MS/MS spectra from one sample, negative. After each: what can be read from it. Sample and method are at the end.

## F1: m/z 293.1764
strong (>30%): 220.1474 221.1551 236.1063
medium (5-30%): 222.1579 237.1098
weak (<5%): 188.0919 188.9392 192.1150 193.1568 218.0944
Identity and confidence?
Composition C17H25O4-; not identified further. Confidence 1.00. RT 5.5 min.
Fragment ions: 236.1063: C13H16O4-•; 221.1551: C14H21O2- loss of C3H4O2; 220.1474: C14H20O2-•

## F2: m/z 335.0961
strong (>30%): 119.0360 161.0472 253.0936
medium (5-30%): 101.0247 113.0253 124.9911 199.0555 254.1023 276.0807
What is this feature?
Composition C11H20NaO10-; not identified further. This ion alone may not settle the call. Confidence 0.97. RT 0.5 min.
Fragment ions: 253.0936: C9H17O8- loss of C2H3NaO2; 119.0360: C4H7O4-; 113.0253: C5H5O3-; 101.0247: C4H5O3-

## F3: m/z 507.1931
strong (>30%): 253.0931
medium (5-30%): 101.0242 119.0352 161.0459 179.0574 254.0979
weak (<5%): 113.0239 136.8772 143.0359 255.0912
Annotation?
Composition C18H35O16-; not identified further. Confidence 0.98. RT 0.5 min.
Fragment ions: 253.0931: C9H17O8-; 161.0459: C6H9O5-; 119.0352: C4H7O4-; 101.0242: C4H5O3-

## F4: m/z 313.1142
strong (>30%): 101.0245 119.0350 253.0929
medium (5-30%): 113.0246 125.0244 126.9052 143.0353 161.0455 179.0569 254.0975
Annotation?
Ion C11H21O10-, likely [M+CH3COO]- of C9H18O8; structure open. Confidence 0.97. RT 0.5 min.
Fragment ions: 253.0929: C9H17O8- loss of C2H4O2; 179.0569: C6H11O6- loss of C5H10O4; 161.0455: C6H9O5- loss of C5H12O5; 143.0353: C6H7O4- loss of C5H14O6; 125.0244: C6H5O3- loss of C5H16O7; 119.0350: C4H7O4- loss of C7H14O6; 113.0246: C5H5O3-; 101.0245: C4H5O3-
Ranked candidates for C9H18O8 [M+CH3COO]-: 3-(2,3-dihydroxypropoxy)-6-(hydroxymethyl)oxane-2,4,5-triol, OCC(O)COC1C(O)OC(CO)C(O)C1O (19%); OCC(O)COC1OC(CO)C(O)C(O)C1O (12%); 2-(alpha-galactosyl)glycerol, OCC(CO)OC1OC(CO)C(O)C(O)C1O (9%); 6-(2,3-dihydroxypropoxymethyl)oxane-2,3,4,5-tetrol, OCC(O)COCC1OC(O)C(O)C(O)C1O (3%); other (57%)

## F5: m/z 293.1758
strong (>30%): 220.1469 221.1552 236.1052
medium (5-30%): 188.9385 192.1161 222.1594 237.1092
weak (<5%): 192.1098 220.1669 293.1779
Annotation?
Composition C17H25O4-; not identified further. Confidence 1.00. RT 5.4 min.
Fragment ions: 293.1779: C17H25O4- precursor; 236.1052: C13H16O4-•; 221.1552: C14H21O2- loss of C3H4O2; 220.1469: C14H20O2-•

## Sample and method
Source: Asparagopsis taxiformis
Mass spectrometer: Bruker timsTOF
Preparation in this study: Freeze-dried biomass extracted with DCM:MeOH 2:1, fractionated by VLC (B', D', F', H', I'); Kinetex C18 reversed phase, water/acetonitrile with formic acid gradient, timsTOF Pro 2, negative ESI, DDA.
Sampling year: 2021
Material: gametophyte thalli
Time: Winter
This injection: month: 12; chromatography: Reversed phase; Phenomenex Kinetex C18 (50 x 2.1mm,1.7um)
Title: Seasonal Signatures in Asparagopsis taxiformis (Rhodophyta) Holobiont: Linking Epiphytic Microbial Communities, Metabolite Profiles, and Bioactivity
